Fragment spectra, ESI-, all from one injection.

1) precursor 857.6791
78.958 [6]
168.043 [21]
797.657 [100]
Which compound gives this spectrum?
Level 3: SM 42:2;O2 | C47H93N2O6P | [M+HCOO]-. Elutes at 756 s. Energy setting: 25.
Peak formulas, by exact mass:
- 797.657 C46H90N2O6P-
- 168.043 C4H11NO4P-

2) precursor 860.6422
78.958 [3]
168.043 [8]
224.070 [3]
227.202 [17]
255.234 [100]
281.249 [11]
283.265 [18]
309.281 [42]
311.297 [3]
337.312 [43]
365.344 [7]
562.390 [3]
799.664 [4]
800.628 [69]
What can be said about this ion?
Composition C47H91NO10P-; not identified further. Class: Glycerophospholipids. Estimated probability 0.97. Elutes at 757 s. Energy setting: 25.
Peak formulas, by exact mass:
- 365.344 C24H45O2-
- 337.312 C22H41O2-
- 309.281 C20H37O2-
- 283.265 C18H35O2-
- 281.249 C18H33O2-
- 255.234 C16H31O2-
- 227.202 C14H27O2-
- 168.043 C4H11NO4P-

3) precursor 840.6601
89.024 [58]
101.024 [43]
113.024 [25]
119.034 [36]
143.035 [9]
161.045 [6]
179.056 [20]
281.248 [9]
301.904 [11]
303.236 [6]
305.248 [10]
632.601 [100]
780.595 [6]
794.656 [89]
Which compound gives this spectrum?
Composition C48H90NO10-; not identified further. Estimated probability 1.00. Elutes at 758 s. Energy setting: 25.
Peak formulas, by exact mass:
- 794.656 C47H88NO8-
- 632.601 C41H78NO3-
- 179.056 C6H11O6-
- 161.045 C6H9O5-
- 143.035 C6H7O4-

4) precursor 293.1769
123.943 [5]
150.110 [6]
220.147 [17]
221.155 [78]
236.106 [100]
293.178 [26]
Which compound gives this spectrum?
Likely formula C17H26O4 ([M-H]-, ion C17H25O4-). Estimated probability 0.99. Elutes at 759 s. Energy setting: 25.
Ranked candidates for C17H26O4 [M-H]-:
- CC(C)(C)C1=CC(O)(CCC(=O)O)C=C(C(C)(C)C)C1=O: 0.18
- CCOC(=O)C1=CC(O)(C(C)(C)C)C(=O)C(C(C)(C)C)=C1: 0.04
- (3,5-ditert-butyl-4-hydroxyphenyl) 3-hydroxypropanoate, CC(C)(C)c1cc(OC(=O)CCO)cc(C(C)(C)C)c1O: 0.04
- something else: 0.74
Peak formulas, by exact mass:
- 293.178 C17H25O4- precursor
- 236.106 C13H16O4-•
- 221.155 C14H21O2-
- 220.147 C14H20O2-•

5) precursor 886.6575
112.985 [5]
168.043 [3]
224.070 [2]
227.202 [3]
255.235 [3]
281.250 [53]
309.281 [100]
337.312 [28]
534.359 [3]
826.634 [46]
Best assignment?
PC 20:1_20:1, C48H92NO8P, [M+HCOO]-; phosphatidylcholine by its class-specific fragments. Elutes at 759 s. Energy setting: 25.
Peak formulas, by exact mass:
- 826.634 C47H89NO8P-
- 337.312 C22H41O2-
- 309.281 C20H37O2-
- 281.250 C18H33O2-

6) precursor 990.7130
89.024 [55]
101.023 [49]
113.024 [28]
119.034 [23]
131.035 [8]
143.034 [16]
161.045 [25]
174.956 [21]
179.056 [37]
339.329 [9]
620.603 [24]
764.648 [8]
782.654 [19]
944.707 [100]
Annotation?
Composition C53H100NO15-; not identified further. Class: Sphingolipids. Estimated probability 0.97. Elutes at 759 s. Energy setting: 25.
Peak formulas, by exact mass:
- 944.707 C52H98NO13-
- 782.654 C46H88NO8-
- 179.056 C6H11O6-
- 161.045 C6H9O5-
- 131.035 C5H7O4-
- 119.034 C4H7O4-
- 113.024 C5H5O3-

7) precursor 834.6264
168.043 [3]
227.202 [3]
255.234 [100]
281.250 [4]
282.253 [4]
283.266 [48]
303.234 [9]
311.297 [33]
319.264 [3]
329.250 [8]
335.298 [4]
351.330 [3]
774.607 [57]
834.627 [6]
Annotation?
PC 36:0, C44H88NO8P, [M+HCOO]-; phosphatidylcholine by its class-specific fragments. Elutes at 759 s. Energy setting: 25.
Peak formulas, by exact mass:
- 834.627 C45H89NO10P- precursor
- 329.250 C22H33O2-
- 311.297 C20H39O2-
- 303.234 C20H31O2-
- 283.266 C18H35O2-
- 281.250 C18H33O2-
- 255.234 C16H31O2-

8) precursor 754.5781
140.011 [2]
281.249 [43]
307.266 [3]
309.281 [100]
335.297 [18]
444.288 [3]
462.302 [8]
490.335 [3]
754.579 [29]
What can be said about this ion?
Composition C43H81NO7P-; not identified further. Class: Glycerophospholipids. Estimated probability 0.99. Elutes at 760 s. Energy setting: 25.
Peak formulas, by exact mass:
- 754.579 C43H81NO7P- precursor
- 462.302 C23H45NO6P-
- 335.297 C22H39O2-
- 309.281 C20H37O2-
- 281.249 C18H33O2-

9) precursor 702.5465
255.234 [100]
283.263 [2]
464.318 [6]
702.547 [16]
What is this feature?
Likely formula C39H78NO7P ([M-H]-, ion C39H77NO7P-). Class: Glycerophospholipids. Estimated probability 0.99. Elutes at 760 s. Energy setting: 25.
Peak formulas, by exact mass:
- 702.547 C39H77NO7P- precursor
- 255.234 C16H31O2-

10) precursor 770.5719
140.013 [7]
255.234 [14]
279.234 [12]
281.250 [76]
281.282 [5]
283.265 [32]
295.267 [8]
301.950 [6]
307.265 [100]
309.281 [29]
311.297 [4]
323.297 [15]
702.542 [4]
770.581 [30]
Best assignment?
[M-H]- of PE 38:2, C43H82NO8P (rule-based lipid annotation). Elutes at 760 s. Energy setting: 25.
Peak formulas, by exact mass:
- 770.581 C43H81NO8P- precursor
- 323.297 C21H39O2-
- 309.281 C20H37O2-
- 307.265 C20H35O2-
- 283.265 C18H35O2-
- 281.250 C18H33O2-
- 279.234 C18H31O2-
- 255.234 C16H31O2-
- 140.013 C2H7NO4P-

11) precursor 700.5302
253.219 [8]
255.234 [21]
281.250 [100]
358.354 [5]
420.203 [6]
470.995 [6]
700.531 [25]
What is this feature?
Likely formula C39H76NO7P ([M-H]-, ion C39H75NO7P-). Class: Glycerophospholipids. Estimated probability 0.97. Elutes at 760 s. Energy setting: 25.
Peak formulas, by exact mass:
- 700.531 C39H75NO7P- precursor
- 281.250 C18H33O2-
- 255.234 C16H31O2-
- 253.219 C16H29O2-

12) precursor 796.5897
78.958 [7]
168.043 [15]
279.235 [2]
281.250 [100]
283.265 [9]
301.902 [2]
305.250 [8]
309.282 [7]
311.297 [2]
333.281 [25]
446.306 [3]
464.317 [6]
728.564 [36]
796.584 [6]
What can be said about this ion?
Likely formula C45H84NO8P ([M-H]-, ion C45H83NO8P-). Class: Glycerophospholipids. Estimated probability 0.96. Elutes at 761 s. Energy setting: 25.
Peak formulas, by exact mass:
- 796.584 C45H83NO8P- precursor
- 728.564 C41H79NO7P-
- 464.317 C23H47NO6P-
- 333.281 C22H37O2-
- 305.250 C20H33O2-
- 283.265 C18H35O2-
- 281.250 C18H33O2-
- 168.043 C4H11NO4P-

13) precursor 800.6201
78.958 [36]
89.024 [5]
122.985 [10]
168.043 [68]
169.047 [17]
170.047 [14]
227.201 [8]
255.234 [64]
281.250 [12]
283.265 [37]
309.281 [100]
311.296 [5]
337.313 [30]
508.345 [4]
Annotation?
[M-H]- of PE 40:1, C45H88NO8P. Estimated probability 0.94. Elutes at 761 s. Energy setting: 25.
Peak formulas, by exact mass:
- 337.313 C22H41O2-
- 311.296 C20H39O2-
- 309.281 C20H37O2-
- 283.265 C18H35O2-
- 281.250 C18H33O2-
- 255.234 C16H31O2-
- 168.043 C4H11NO4P-
- 122.985 C2H4O4P-
- 89.024 C3H5O3-

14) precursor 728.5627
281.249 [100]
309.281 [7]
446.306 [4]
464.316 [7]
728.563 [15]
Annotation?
Composition C41H79NO7P-; not identified further. Class: Glycerophospholipids. Estimated probability 1.00. Elutes at 762 s. Energy setting: 25.
Peak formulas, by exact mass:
- 728.563 C41H79NO7P- precursor
- 464.316 C23H47NO6P-
- 309.281 C20H37O2-
- 281.249 C18H33O2-

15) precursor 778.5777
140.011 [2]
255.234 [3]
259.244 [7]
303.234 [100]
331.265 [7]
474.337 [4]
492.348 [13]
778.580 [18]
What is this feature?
Likely formula C45H82NO7P ([M-H]-, ion C45H81NO7P-). Class: Glycerophospholipids. Estimated probability 0.99. Elutes at 762 s. Energy setting: 25.
Peak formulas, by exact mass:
- 778.580 C45H81NO7P- precursor
- 492.348 C25H51NO6P-
- 474.337 C25H49NO5P-
- 331.265 C22H35O2-
- 303.234 C20H31O2-
- 259.244 C19H31-

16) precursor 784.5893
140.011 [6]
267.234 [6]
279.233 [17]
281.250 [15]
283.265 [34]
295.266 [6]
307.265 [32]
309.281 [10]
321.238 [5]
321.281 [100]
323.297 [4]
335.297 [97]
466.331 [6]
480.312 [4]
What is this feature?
Level 3: PE 18:0_21:2 | C44H84NO8P | [M-H]-. Elutes at 763 s. Energy setting: 25.
Peak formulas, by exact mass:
- 466.331 C23H49NO6P-
- 335.297 C22H39O2-
- 323.297 C21H39O2-
- 321.281 C21H37O2-
- 309.281 C20H37O2-
- 307.265 C20H35O2-
- 295.266 C19H35O2-
- 283.265 C18H35O2-
- 281.250 C18H33O2-
- 279.233 C18H31O2-
- 267.234 C17H31O2-

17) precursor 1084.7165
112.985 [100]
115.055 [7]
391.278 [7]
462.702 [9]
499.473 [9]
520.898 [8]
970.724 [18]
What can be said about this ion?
[M+CF3COO]- of Hex2Cer 42:2;O2, C54H101NO13. This ion alone may not settle the call. Estimated probability 0.90. Elutes at 763 s. Energy setting: 25.
Peak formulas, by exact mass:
- 499.473 C31H63O4-
- 115.055 C9H7-
- 112.985 C2F3O2-

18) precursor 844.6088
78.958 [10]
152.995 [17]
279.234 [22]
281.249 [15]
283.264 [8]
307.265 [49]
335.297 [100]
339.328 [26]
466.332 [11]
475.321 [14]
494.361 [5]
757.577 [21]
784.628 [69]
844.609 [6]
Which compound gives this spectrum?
Likely formula C46H88NO10P ([M-H]-, ion C46H87NO10P-). Class: Glycerophospholipids. Estimated probability 0.96. Elutes at 765 s. Energy setting: 25.
Peak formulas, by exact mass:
- 844.609 C46H87NO10P- precursor
- 757.577 C43H82O8P-
- 475.321 C25H48O6P-
- 466.332 C23H49NO6P-
- 339.328 C22H43O2-
- 335.297 C22H39O2-
- 307.265 C20H35O2-
- 283.264 C18H35O2-
- 281.249 C18H33O2-
- 279.234 C18H31O2-
- 152.995 C3H6O5P-

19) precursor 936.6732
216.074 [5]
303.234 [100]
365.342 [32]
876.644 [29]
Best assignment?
[M+HCOO]- of PC 44:5, C52H94NO8P. Estimated probability 1.00. Elutes at 765 s. Energy setting: 25.
Peak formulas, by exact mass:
- 303.234 C20H31O2-

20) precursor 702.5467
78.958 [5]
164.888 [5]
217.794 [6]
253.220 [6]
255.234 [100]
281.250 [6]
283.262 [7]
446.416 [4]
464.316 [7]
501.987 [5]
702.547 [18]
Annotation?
Likely formula C39H78NO7P ([M-H]-, ion C39H77NO7P-). Class: Glycerophospholipids. Estimated probability 0.96. Elutes at 768 s. Energy setting: 25.
Peak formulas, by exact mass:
- 702.547 C39H77NO7P- precursor
- 464.316 C23H47NO6P-
- 281.250 C18H33O2-
- 255.234 C16H31O2-

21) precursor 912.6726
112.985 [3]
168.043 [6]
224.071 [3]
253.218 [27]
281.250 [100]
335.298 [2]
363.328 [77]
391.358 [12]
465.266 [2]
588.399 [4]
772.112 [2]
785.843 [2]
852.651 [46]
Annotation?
Level 3: PC 18:1_24:2 | C50H94NO8P | [M+HCOO]-. Elutes at 768 s. Energy setting: 25.
Peak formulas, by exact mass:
- 852.651 C49H91NO8P-
- 363.328 C24H43O2-
- 281.250 C18H33O2-
- 253.218 C16H29O2-

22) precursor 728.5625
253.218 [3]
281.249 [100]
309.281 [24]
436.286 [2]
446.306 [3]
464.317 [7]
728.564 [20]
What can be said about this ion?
Composition C41H79NO7P-; not identified further. Class: Glycerophospholipids. Estimated probability 1.00. Elutes at 769 s. Energy setting: 25.
Peak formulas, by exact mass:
- 728.564 C41H79NO7P- precursor
- 464.317 C23H47NO6P-
- 309.281 C20H37O2-
- 281.249 C18H33O2-

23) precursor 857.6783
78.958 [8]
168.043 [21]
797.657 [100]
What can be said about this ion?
[M+HCOO]- of SM 42:2;O2, C47H93N2O6P. Estimated probability 1.00. Elutes at 770 s. Energy setting: 25.
Peak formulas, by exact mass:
- 797.657 C46H90N2O6P-
- 168.043 C4H11NO4P-

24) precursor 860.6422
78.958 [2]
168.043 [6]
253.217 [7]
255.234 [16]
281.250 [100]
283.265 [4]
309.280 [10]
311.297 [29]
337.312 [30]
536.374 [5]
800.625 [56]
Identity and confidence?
Likely formula C46H90NO8P ([M+HCOO]-, ion C47H91NO10P-). Class: Glycerophospholipids. Estimated probability 0.91. Elutes at 771 s. Energy setting: 25.
Peak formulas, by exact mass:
- 536.374 C27H55NO7P-
- 337.312 C22H41O2-
- 311.297 C20H39O2-
- 309.280 C20H37O2-
- 283.265 C18H35O2-
- 281.250 C18H33O2-
- 255.234 C16H31O2-
- 253.217 C16H29O2-

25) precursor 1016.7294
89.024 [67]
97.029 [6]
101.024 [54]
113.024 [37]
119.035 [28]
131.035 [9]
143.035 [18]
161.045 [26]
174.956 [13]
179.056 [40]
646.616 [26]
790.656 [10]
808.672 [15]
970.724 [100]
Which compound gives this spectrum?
Composition C55H102NO15-; not identified further. Class: Sphingolipids. Estimated probability 0.98. Elutes at 771 s. Energy setting: 25.
Peak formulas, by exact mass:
- 970.724 C54H100NO13-
- 646.616 C42H80NO3-
- 179.056 C6H11O6-
- 161.045 C6H9O5-
- 143.035 C6H7O4-
- 131.035 C5H7O4-
- 119.035 C4H7O4-
- 113.024 C5H5O3-
- 97.029 C5H5O2-

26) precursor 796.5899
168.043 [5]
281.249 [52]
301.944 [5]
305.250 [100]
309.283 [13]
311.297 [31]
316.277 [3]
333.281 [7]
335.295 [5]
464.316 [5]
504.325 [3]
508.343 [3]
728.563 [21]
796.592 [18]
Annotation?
Likely formula C45H84NO8P ([M-H]-, ion C45H83NO8P-). Class: Glycerophospholipids. Estimated probability 0.97. Elutes at 771 s. Energy setting: 25.
Peak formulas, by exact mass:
- 796.592 C45H83NO8P- precursor
- 728.563 C41H79NO7P-
- 464.316 C23H47NO6P-
- 333.281 C22H37O2-
- 311.297 C20H39O2-
- 305.250 C20H33O2-
- 281.249 C18H33O2-
- 168.043 C4H11NO4P-

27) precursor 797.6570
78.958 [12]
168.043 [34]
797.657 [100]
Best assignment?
Likely formula C46H91N2O6P ([M-H]-, ion C46H90N2O6P-). Class: Sphingolipids. Estimated probability 0.92. Elutes at 772 s. Energy setting: 25.
Peak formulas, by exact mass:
- 797.657 C46H90N2O6P- precursor
- 168.043 C4H11NO4P-

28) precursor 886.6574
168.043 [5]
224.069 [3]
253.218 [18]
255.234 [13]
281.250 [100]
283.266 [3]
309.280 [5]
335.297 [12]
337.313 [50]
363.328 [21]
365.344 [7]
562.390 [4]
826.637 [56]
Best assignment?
phosphatidylcholine; PC 18:1_22:1; C48H92NO8P; [M+HCOO]-. Elutes at 773 s. Energy setting: 25.
Peak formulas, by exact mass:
- 826.637 C47H89NO8P-
- 365.344 C24H45O2-
- 363.328 C24H43O2-
- 337.313 C22H41O2-
- 335.297 C22H39O2-
- 309.280 C20H37O2-
- 281.250 C18H33O2-
- 255.234 C16H31O2-
- 253.218 C16H29O2-
- 168.043 C4H11NO4P-

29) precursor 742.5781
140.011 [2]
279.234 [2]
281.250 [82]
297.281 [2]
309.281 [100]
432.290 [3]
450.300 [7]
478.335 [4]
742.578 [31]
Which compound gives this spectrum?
Likely formula C42H82NO7P ([M-H]-, ion C42H81NO7P-). Class: Glycerophospholipids. Estimated probability 0.98. Elutes at 773 s. Energy setting: 25.
Peak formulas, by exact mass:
- 742.578 C42H81NO7P- precursor
- 450.300 C22H45NO6P-
- 309.281 C20H37O2-
- 281.250 C18H33O2-

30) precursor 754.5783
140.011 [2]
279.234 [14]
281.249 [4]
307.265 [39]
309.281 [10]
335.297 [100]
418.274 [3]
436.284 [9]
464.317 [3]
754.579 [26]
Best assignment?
Composition C43H81NO7P-; not identified further. Class: Glycerophospholipids. Estimated probability 0.98. Elutes at 774 s. Energy setting: 25.
Peak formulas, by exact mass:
- 754.579 C43H81NO7P- precursor
- 436.284 C21H43NO6P-
- 335.297 C22H39O2-
- 309.281 C20H37O2-
- 307.265 C20H35O2-
- 281.249 C18H33O2-
- 279.234 C18H31O2-

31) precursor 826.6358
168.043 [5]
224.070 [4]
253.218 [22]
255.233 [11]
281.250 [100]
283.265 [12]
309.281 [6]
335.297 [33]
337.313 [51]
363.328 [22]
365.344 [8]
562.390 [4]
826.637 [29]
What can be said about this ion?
Composition C47H89NO8P-; not identified further. Class: Glycerophospholipids. Estimated probability 1.00. Elutes at 774 s. Energy setting: 25.
Peak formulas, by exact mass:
- 826.637 C47H89NO8P- precursor
- 365.344 C24H45O2-
- 363.328 C24H43O2-
- 337.313 C22H41O2-
- 335.297 C22H39O2-
- 309.281 C20H37O2-
- 283.265 C18H35O2-
- 281.250 C18H33O2-
- 255.233 C16H31O2-
- 253.218 C16H29O2-
- 224.070 C7H15NO5P-
- 168.043 C4H11NO4P-

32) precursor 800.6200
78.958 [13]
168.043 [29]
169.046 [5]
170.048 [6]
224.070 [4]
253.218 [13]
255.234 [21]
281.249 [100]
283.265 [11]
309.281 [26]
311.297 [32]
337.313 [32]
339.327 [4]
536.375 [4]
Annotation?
Likely formula C45H88NO8P ([M-H]-, ion C45H87NO8P-). Class: Glycerophospholipids. Estimated probability 1.00. Elutes at 776 s. Energy setting: 25.
Peak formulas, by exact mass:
- 339.327 C22H43O2-
- 337.313 C22H41O2-
- 311.297 C20H39O2-
- 309.281 C20H37O2-
- 283.265 C18H35O2-
- 281.249 C18H33O2-
- 255.234 C16H31O2-
- 253.218 C16H29O2-
- 168.043 C4H11NO4P-

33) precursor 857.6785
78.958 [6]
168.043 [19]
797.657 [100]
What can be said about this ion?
[M+HCOO]- of SM 42:2;O2, C47H93N2O6P. Estimated probability 1.00. Elutes at 776 s. Energy setting: 25.
Peak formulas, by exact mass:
- 797.657 C46H90N2O6P-
- 168.043 C4H11NO4P-

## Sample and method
Sample origin: Homo sapiens
Instrument: ABI Sciex 6600 TripleTOF
Study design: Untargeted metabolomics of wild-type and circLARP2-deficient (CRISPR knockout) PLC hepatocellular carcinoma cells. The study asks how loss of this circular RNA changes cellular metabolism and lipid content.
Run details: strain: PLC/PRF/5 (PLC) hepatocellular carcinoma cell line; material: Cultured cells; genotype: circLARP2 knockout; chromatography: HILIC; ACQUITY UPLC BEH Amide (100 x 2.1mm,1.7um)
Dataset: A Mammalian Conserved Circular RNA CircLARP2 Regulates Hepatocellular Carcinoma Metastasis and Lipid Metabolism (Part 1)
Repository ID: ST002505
